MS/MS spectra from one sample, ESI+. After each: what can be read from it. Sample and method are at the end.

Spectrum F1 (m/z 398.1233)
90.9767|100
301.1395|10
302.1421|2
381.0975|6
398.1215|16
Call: Not annotated. Retention 3.4 min.

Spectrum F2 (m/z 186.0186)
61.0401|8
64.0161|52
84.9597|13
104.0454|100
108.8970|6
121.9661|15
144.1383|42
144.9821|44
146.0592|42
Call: Unassigned. Retention 3.4 min.

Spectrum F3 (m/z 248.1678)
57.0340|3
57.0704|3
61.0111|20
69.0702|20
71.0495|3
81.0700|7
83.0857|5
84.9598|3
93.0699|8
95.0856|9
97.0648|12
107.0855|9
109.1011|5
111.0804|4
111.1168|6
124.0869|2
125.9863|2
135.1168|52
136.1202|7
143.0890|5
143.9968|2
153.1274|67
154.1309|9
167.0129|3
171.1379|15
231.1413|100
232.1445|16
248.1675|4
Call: The ion is C12H26NO2S+. Estimated probability 0.98. Retention 3.4 min.
Peak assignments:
  248.1675 C12H26NO2S+ precursor
  231.1413 C12H23O2S+ (loss of NH3)
  171.1379 C10H19O2+ (loss of C2H7NS)
  153.1274 C10H17O+ (loss of C2H9NOS)
  143.0890 C8H15S+ (loss of C4H11NO2)
  135.1168 C10H15+ (loss of C2H11NO2S)
  111.1168 C8H15+ (loss of C4H11NO2S)
  109.1011 C8H13+ (loss of C4H13NO2S)
  107.0855 C8H11+ (loss of C4H15NO2S)
  97.0648 C6H9O+ (loss of C6H17NOS)
  95.0856 C7H11+ (loss of C5H15NO2S)
  93.0699 C7H9+ (loss of C5H17NO2S)
  83.0857 C6H11+ (loss of C6H15NO2S)
  81.0700 C6H9+ (loss of C6H17NO2S)
  69.0702 C5H9+ (loss of C7H17NO2S)
  61.0111 C2H5S+ (loss of C10H21NO2)

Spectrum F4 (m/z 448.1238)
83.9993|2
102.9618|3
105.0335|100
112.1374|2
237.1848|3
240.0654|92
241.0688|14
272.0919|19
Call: Ion C21H22NO10+, likely [M+H]+ of C21H21NO10; structure open. Estimated probability 0.98. Retention 3.4 min.
Peak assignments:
  272.0919 C15H14NO4+ (loss of C6H8O6)
  240.0654 C14H10NO3+
  105.0335 C7H5O+

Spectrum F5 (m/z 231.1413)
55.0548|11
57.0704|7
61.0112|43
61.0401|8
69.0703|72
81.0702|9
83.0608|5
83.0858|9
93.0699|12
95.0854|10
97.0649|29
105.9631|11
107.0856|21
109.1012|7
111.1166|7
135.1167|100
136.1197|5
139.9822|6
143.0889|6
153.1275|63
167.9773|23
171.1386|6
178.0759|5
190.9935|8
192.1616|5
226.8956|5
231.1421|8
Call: The ion is C12H23O2S+. Estimated probability 0.99. Retention 3.5 min.
Peak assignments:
  231.1421 C12H23O2S+ precursor
  171.1386 C10H19O2+ (loss of C2H4S)
  153.1275 C10H17O+ (loss of C2H6OS)
  143.0889 C8H15S+ (loss of C4H8O2)
  135.1167 C10H15+ (loss of C2H8O2S)
  111.1166 C8H15+ (loss of C4H8O2S)
  109.1012 C8H13+ (loss of C4H10O2S)
  107.0856 C8H11+ (loss of C4H12O2S)
  97.0649 C6H9O+ (loss of C6H14OS)
  95.0854 C7H11+ (loss of C5H12O2S)
  93.0699 C7H9+ (loss of C5H14O2S)
  83.0858 C6H11+ (loss of C6H12O2S)
  81.0702 C6H9+ (loss of C6H14O2S)
  69.0703 C5H9+ (loss of C7H14O2S)
  61.0112 C2H5S+ (loss of C10H18O2)
  57.0704 C4H9+ (loss of C8H14O2S)
  55.0548 C4H7+ (loss of C8H16O2S)

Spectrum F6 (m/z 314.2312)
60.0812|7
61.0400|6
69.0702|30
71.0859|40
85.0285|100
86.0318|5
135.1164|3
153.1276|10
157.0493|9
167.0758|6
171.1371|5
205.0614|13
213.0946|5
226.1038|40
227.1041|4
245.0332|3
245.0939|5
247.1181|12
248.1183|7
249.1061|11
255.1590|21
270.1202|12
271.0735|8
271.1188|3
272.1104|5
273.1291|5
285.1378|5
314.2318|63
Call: Level 3: CAR 10:1 | C17H31NO4 | [M+H]+. Retention 3.6 min.
Peak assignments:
  314.2318 C17H32NO4+ precursor
  255.1590 C14H23O4+ (loss of C3H9N)
  171.1371 C10H19O2+ (loss of C7H13NO2)
  157.0493 C7H9O4+ (loss of C10H23N)
  153.1276 C10H17O+ (loss of C7H15NO3)
  85.0285 C4H5O2+
  71.0859 C5H11+
  69.0702 C5H9+
  60.0812 C3H10N+

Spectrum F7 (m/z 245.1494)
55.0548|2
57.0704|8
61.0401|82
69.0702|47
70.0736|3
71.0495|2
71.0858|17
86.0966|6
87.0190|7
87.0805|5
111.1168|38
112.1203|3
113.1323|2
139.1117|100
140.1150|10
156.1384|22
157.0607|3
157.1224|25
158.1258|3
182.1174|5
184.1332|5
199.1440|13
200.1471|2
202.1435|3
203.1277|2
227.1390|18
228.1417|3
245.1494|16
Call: The ion is C11H21N2O4+. Estimated probability 1.00. Retention 3.6 min.
Peak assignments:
  245.1494 C11H21N2O4+ precursor
  227.1390 C11H19N2O3+ (loss of H2O)
  199.1440 C10H19N2O2+ (loss of CH2O2)
  184.1332 C10H18NO2+ (loss of CH3NO2)
  182.1174 C10H16NO2+ (loss of CH5NO2)
  157.1224 C9H17O2+ (loss of C2H4N2O2)
  156.1384 C9H18NO+ (loss of C2H3NO3)
  139.1117 C9H15O+ (loss of C2H6N2O3)
  111.1168 C8H15+ (loss of C3H6N2O4)
  87.0805 C5H11O+ (loss of C6H10N2O3)
  87.0190 C2H3N2O2+ (loss of C9H18O2)
  86.0966 C5H12N+ (loss of C6H9NO4)
  71.0858 C5H11+ (loss of C6H10N2O4)
  69.0702 C5H9+ (loss of C6H12N2O4)
  57.0704 C4H9+ (loss of C7H12N2O4)

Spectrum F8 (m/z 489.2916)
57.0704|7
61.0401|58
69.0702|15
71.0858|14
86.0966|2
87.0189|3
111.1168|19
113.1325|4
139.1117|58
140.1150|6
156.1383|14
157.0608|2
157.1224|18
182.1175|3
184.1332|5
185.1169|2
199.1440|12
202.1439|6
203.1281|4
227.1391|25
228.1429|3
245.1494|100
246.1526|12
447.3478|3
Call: The ion is C22H41N4O8+. Likely class: Carboxylic acids and derivatives. Estimated probability 0.92. Retention 3.6 min.
Peak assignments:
  245.1494 C11H21N2O4+
  227.1391 C11H19N2O3+
  203.1281 C10H19O4+
  202.1439 C10H20NO3+
  199.1440 C10H19N2O2+
  184.1332 C10H18NO2+
  157.1224 C9H17O2+
  156.1383 C9H18NO+
  139.1117 C9H15O+
  111.1168 C8H15+
  71.0858 C5H11+
  69.0702 C5H9+
  57.0704 C4H9+

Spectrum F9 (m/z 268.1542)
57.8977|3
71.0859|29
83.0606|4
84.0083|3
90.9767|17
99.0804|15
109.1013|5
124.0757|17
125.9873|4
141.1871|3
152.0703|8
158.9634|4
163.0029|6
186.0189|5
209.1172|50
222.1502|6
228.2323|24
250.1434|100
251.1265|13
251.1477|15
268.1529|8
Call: The ion is C14H22NO4+. Estimated probability 0.95. Retention 3.7 min.
Peak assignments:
  268.1529 C14H22NO4+ precursor
  250.1434 C14H20NO3+ (loss of H2O)
  209.1172 C12H17O3+ (loss of C2H5NO)
  152.0703 C8H10NO2+ (loss of C6H12O2)
  124.0757 C7H10NO+ (loss of C7H12O3)
  109.1013 C8H13+ (loss of C6H9NO4)
  99.0804 C6H11O+ (loss of C8H11NO3)
  71.0859 C5H11+ (loss of C9H11NO4)

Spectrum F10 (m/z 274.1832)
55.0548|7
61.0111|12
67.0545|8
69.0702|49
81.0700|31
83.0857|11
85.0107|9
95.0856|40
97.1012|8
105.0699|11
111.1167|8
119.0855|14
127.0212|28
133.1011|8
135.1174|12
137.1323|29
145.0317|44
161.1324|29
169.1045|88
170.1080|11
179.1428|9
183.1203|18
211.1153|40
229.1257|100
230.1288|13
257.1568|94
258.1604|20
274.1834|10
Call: The ion is C14H28NO2S+. Estimated probability 0.93. Retention 3.8 min.
Peak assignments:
  274.1834 C14H28NO2S+ precursor
  257.1568 C14H25O2S+ (loss of NH3)
  229.1257 C12H21O2S+ (loss of C2H7N)
  211.1153 C12H19OS+ (loss of C2H9NO)
  183.1203 C11H19S+ (loss of C3H9NO2)
  179.1428 C12H19O+ (loss of C2H9NOS)
  169.1045 C10H17S+ (loss of C4H11NO2)
  161.1324 C12H17+ (loss of C2H11NO2S)
  145.0317 C6H9O2S+ (loss of C8H19N)
  137.1323 C10H17+ (loss of C4H11NO2S)
  135.1174 C10H15+ (loss of C4H13NO2S)
  133.1011 C10H13+ (loss of C4H15NO2S)
  127.0212 C6H7OS+ (loss of C8H21NO)
  119.0855 C9H11+ (loss of C5H17NO2S)
  111.1167 C8H15+ (loss of C6H13NO2S)
  105.0699 C8H9+ (loss of C6H19NO2S)
  97.1012 C7H13+ (loss of C7H15NO2S)
  95.0856 C7H11+ (loss of C7H17NO2S)
  85.0107 C4H5S+ (loss of C10H23NO2)
  83.0857 C6H11+ (loss of C8H17NO2S)
  81.0700 C6H9+ (loss of C8H19NO2S)
  69.0702 C5H9+
  67.0545 C5H7+
  61.0111 C2H5S+
  55.0548 C4H7+

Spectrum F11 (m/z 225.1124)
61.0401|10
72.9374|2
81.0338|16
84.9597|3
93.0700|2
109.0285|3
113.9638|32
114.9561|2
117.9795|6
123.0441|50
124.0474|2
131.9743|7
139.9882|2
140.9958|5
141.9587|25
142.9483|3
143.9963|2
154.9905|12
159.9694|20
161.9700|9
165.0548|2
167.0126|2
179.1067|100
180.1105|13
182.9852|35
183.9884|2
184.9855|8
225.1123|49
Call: Ion C12H17O4+, likely [M+H]+ of C12H16O4; structure open. Estimated probability 0.98. Retention 3.8 min.
Peak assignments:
  225.1123 C12H17O4+ precursor
  179.1067 C11H15O2+ (loss of CH2O2)
  123.0441 C7H7O2+ (loss of C5H10O2)
  81.0338 C5H5O+ (loss of C7H12O3)

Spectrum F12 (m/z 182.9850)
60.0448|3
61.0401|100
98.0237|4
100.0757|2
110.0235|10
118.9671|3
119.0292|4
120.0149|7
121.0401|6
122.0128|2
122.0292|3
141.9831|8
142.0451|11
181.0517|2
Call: Unknown. Retention 4.0 min.

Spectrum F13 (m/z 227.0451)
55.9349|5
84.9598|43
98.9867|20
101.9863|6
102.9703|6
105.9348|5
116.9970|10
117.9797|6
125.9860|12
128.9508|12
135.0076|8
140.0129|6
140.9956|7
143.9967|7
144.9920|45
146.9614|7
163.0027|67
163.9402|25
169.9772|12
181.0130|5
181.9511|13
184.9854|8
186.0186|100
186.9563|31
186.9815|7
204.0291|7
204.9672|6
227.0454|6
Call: No annotation. Retention 4.0 min.

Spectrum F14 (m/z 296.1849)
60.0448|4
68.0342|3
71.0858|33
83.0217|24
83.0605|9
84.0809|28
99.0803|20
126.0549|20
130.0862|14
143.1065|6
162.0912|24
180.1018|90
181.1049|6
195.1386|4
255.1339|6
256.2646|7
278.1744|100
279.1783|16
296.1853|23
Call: Ion formula probably C16H26NO4+. Estimated probability 0.58. Retention 4.1 min.
Peak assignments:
  296.1853 C16H26NO4+ precursor
  278.1744 C16H24NO3+ (loss of H2O)
  195.1386 C12H19O2+ (loss of C4H7NO2)
  180.1018 C10H14NO2+ (loss of C6H12O2)
  162.0912 C10H12NO+ (loss of C6H14O3)
  143.1065 C8H15O2+ (loss of C8H11NO2)
  130.0862 C6H12NO2+ (loss of C10H14O2)
  126.0549 C6H8NO2+ (loss of C10H18O2)
  99.0803 C6H11O+ (loss of C10H15NO3)
  84.0809 C5H10N+
  71.0858 C5H11+

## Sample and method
Sample origin: Rattus norvegicus
MS platform: Q Exactive
Preparation in this study: Thermo Q Exactive, C18 reversed-phase UHPLC, positive polarity LC-MS/MS, 5 uL injection.
This injection: method: C18 RP-UHPLC, Q Exactive, positive mode; material: urine
Repository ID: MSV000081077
